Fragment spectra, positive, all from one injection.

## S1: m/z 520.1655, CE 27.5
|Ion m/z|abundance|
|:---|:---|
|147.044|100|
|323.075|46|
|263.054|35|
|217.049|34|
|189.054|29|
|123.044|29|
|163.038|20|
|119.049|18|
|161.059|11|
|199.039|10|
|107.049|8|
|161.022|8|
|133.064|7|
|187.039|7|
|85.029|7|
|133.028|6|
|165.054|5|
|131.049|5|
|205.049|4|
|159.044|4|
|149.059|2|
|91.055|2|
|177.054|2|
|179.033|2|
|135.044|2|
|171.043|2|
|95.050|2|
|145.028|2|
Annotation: Ion C21H30NO14+; neutral C21H26O14, RDBE 9; structure open.

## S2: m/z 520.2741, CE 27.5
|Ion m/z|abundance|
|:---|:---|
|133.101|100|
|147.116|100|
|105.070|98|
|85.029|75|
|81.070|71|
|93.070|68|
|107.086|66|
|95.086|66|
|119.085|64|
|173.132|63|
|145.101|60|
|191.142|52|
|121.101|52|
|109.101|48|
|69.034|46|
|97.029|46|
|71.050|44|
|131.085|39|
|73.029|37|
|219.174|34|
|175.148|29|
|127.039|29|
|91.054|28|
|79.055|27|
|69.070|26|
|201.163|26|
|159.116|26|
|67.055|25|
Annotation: Likely formula C24H38O11 ([M+NH4]+, ion C24H42NO11+).
Ranked candidates for C24H38O11 [M+NH4]+: CC(=O)C=CC1=C(C)C(OC2OC(COC3OCC(O)C(O)C3O)C(O)C(O)C2O)CCC1(C)C 0.11; CC(=O)C=CC1=C(C)CC(OC2OC(COC3OCC(O)C(O)C3O)C(O)C(O)C2O)CC1(C)C (in silico) 0.04; CC(=O)C=CC1=C(C)C(OC2OC(COC3OC(CO)C(O)C3O)C(O)C(O)C2O)CCC1(C)C 0.03; something else 0.82

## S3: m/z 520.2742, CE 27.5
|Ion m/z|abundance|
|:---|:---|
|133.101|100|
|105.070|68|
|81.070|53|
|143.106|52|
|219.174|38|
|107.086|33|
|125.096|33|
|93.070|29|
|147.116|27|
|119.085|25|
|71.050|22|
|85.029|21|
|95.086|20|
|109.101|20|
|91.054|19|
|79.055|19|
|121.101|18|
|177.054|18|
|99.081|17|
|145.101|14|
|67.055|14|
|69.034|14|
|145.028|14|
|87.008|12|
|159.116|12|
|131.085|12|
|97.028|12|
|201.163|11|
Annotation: Likely formula C24H38O11 ([M+NH4]+, ion C24H42NO11+).

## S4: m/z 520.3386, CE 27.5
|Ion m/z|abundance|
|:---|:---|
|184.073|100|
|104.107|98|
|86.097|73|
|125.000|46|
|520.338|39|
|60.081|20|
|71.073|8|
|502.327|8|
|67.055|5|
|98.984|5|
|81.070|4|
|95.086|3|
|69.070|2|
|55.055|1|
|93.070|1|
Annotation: Level 3: LPC 18:2 | C26H50NO7P | [M+H]+.

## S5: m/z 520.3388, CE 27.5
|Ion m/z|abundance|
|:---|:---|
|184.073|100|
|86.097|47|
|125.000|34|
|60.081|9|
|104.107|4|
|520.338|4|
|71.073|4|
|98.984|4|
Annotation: [M+H]+ of LPC 18:2, C26H50NO7P (rule-based lipid annotation).

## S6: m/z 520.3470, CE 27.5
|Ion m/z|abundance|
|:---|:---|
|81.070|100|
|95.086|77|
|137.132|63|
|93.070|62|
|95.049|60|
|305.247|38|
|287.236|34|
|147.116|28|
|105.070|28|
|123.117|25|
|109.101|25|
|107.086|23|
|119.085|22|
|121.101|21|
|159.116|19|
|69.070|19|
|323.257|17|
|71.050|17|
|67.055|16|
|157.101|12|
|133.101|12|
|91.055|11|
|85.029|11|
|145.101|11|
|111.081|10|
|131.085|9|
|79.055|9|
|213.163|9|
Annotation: Tentative composition C26H50NO9+.

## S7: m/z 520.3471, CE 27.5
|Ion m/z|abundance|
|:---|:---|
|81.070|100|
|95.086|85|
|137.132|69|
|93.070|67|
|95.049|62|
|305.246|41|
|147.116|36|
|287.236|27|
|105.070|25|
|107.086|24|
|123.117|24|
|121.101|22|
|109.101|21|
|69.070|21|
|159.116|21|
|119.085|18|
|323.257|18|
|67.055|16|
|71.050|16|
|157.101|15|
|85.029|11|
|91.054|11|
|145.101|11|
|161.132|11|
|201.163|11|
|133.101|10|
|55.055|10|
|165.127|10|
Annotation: Tentative composition C26H50NO9+.

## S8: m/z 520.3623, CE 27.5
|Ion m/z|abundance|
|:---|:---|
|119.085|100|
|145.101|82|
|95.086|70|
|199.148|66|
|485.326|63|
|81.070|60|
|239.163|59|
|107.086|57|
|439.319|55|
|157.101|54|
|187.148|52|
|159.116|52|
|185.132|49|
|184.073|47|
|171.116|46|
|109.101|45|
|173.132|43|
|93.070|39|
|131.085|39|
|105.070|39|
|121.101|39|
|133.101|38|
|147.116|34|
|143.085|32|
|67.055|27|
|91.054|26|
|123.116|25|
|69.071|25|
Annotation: Formula only (level 4): ion C30H50NO6+; adduct uncertain.

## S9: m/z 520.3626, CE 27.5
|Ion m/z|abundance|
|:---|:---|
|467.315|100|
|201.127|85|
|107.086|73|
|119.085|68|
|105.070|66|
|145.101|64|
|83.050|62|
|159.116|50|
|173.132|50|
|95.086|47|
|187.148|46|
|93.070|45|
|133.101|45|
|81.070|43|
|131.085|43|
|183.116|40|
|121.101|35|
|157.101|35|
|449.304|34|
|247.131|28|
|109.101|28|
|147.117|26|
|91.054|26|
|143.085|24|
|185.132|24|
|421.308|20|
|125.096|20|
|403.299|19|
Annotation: The ion is C30H50NO6+.

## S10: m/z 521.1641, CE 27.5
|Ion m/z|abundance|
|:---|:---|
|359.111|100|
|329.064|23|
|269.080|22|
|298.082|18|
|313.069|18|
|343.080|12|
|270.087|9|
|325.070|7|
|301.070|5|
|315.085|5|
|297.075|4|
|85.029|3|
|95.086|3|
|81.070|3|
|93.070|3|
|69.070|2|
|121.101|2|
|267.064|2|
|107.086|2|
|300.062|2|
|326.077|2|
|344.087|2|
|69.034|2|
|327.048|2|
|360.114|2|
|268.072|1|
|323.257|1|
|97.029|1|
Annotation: Likely formula C25H28O12 ([M+H]+, ion C25H29O12+).
Ranked candidates for C25H28O12 [M+H]+: Lethedoside b, COc1cc(OC2OC(CO)C(O)C(O)C2O)c2c(=O)cc(-c3cc(OC)c(OC)c(OC)c3)oc2c1 0.30; something else 0.70

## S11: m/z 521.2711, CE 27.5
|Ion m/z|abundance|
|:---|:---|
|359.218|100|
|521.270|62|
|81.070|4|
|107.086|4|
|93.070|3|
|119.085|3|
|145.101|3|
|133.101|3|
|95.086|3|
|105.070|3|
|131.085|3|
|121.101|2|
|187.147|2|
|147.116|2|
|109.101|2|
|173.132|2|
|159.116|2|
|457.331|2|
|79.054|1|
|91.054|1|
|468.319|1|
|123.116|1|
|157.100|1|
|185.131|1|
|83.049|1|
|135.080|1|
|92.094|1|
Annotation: Likely formula C26H42O9 ([M+Na]+, ion C26H42NaO9+).

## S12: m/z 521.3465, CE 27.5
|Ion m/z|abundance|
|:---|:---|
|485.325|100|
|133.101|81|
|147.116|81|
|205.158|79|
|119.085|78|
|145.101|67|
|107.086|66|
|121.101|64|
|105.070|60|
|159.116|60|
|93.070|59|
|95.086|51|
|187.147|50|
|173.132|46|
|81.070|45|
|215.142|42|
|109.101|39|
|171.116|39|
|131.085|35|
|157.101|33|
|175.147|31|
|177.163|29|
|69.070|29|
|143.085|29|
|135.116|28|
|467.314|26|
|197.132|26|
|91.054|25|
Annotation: Likely formula C30H48O7 ([M+H]+, ion C30H49O7+). Likely class: Prenol lipids.

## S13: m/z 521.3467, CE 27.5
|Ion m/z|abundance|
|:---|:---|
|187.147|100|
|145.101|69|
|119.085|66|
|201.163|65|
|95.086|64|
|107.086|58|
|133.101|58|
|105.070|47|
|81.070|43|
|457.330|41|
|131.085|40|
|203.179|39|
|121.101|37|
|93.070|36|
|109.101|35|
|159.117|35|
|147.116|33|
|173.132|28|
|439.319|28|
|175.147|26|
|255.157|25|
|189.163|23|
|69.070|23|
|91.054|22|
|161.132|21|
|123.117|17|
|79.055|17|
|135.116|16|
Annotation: Likely formula C30H48O7 ([M+H]+, ion C30H49O7+).

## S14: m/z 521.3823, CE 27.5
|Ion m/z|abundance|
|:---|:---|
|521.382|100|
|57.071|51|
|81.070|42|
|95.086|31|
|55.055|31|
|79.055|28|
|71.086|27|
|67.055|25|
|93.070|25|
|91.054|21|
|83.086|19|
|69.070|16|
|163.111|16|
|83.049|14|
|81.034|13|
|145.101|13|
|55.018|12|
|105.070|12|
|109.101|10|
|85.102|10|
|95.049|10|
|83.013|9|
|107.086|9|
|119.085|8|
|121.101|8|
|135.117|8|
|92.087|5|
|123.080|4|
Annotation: The ion is C31H53O6+.

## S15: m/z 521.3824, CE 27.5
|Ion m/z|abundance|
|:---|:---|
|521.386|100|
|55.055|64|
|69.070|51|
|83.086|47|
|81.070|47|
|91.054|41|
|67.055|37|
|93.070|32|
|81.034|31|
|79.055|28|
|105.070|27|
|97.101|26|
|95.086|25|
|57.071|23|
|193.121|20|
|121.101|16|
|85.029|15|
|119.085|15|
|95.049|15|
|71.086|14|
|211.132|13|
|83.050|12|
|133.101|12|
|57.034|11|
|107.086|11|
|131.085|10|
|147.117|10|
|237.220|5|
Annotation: The ion is C31H53O6+.

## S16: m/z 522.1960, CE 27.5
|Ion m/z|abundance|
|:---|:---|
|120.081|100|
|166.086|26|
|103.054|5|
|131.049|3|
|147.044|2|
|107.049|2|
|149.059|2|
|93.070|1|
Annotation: Tentative composition C25H32NO11+.

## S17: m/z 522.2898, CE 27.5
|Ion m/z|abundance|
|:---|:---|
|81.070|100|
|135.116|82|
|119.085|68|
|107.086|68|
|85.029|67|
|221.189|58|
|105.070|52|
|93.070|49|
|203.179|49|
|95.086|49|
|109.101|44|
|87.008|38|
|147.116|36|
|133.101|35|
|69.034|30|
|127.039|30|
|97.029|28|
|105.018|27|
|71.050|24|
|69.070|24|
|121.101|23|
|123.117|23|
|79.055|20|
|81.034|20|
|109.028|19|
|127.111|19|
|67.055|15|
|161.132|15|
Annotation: Likely formula C24H40O11 ([M+NH4]+, ion C24H44NO11+).

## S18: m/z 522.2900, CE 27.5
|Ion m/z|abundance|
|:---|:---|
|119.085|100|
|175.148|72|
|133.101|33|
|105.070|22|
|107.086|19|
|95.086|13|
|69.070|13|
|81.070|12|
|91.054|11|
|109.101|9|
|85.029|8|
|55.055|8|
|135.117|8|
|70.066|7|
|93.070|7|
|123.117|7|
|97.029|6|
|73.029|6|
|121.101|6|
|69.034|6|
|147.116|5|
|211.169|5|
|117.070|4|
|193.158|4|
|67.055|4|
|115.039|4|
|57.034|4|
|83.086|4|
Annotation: The ion is C24H44NO11+.

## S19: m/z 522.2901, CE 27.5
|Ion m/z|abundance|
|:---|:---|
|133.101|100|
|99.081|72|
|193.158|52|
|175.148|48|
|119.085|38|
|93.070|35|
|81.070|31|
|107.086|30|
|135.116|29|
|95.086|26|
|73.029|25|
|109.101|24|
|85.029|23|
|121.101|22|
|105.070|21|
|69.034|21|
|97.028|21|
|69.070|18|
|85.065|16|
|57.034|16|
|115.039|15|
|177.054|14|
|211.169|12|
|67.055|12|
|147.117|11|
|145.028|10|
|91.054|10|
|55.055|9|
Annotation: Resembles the [M+NH4]+ spectrum of a known compound (CC1CCC2(O1)C(C)(C)CC(OC1OC(COC3OCC(O)(CO)C3O)C(O)C(O)C1O)CC2(C)O, m/z 540.3015); the precursor differs by -H2O. That gives C24H44NO11+. The formula is firmer than the structure.

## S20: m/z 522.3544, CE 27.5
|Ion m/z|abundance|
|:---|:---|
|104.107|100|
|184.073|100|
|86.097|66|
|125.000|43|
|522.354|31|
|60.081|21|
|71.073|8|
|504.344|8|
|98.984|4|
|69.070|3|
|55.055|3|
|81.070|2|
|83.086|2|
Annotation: Level 3: LPC 18:1 | C26H52NO7P | [M+H]+.

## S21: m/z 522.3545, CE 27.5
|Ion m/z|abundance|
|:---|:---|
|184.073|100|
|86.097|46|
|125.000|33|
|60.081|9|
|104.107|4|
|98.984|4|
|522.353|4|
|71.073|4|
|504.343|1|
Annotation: Lipid: LPC 18:1 (C26H52NO7P, [M+H]+).

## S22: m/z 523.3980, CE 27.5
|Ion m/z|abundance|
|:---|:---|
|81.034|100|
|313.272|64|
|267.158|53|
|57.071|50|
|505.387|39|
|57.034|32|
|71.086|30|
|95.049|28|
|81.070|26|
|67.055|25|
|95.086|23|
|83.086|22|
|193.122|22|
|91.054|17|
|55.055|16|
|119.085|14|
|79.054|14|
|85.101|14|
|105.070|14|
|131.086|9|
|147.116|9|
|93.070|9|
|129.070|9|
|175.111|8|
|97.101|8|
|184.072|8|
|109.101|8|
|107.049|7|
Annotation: Likely formula C31H54O6 ([M+H]+, ion C31H55O6+).

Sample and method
Source given for the study: Nerium oleander
MS platform: Q Exactive
Dataset: Reference metabolome of Nerium oleander, several tissues, redundant spectra removed
